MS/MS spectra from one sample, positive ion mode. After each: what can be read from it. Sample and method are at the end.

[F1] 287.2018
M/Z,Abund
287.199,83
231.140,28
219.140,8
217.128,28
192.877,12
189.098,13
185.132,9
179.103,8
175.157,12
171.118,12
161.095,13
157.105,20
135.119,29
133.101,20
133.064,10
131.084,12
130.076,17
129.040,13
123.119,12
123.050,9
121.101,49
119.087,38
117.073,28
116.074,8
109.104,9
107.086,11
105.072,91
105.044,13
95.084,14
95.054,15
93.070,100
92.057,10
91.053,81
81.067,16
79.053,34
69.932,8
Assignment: Composition C19H27O2+; not identified further. Retention 3.1 min.

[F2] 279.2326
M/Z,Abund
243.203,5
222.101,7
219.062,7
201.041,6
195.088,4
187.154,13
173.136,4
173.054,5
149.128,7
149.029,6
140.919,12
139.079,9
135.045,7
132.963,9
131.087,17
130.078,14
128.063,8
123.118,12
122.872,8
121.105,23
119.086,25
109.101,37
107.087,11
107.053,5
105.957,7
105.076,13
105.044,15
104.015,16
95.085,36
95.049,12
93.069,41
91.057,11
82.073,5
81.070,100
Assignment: Composition C18H31O2+; not identified further. Retention 3.9 min.

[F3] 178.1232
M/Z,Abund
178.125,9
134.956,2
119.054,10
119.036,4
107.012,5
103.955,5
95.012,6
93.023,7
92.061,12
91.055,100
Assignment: Composition C11H16NO+; not identified further. Retention 4.3 min.
Structure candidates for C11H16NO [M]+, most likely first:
- (2-formylphenyl)methyl-trimethylazanium, C[N+](C)(C)Cc1ccccc1C=O (25%)
- (4-formylphenyl)methyl-trimethylazanium, C[N+](C)(C)Cc1ccc(C=O)cc1 (25%)
- trimethyl-(2-oxo-1-phenylethyl)azanium, C[N+](C)(C)C(C=O)c1ccccc1 (5%)
- trimethyl(phenacyl)azanium, C[N+](C)(C)CC(=O)c1ccccc1 (5%)
- not listed (40%)

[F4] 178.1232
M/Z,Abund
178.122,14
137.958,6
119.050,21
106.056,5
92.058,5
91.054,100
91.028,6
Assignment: Composition C11H16NO+; not identified further. Retention 4.4 min.
Structure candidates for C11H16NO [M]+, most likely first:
- (2-formylphenyl)methyl-trimethylazanium, C[N+](C)(C)Cc1ccccc1C=O (26%)
- (4-formylphenyl)methyl-trimethylazanium, C[N+](C)(C)Cc1ccc(C=O)cc1 (25%)
- trimethyl-(2-oxo-1-phenylethyl)azanium, C[N+](C)(C)C(C=O)c1ccccc1 (5%)
- trimethyl(phenacyl)azanium, C[N+](C)(C)CC(=O)c1ccccc1 (5%)
- not listed (39%)

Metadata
Acquired on: Maxis II HD Bruker q-TOF
Run type: standard
Study: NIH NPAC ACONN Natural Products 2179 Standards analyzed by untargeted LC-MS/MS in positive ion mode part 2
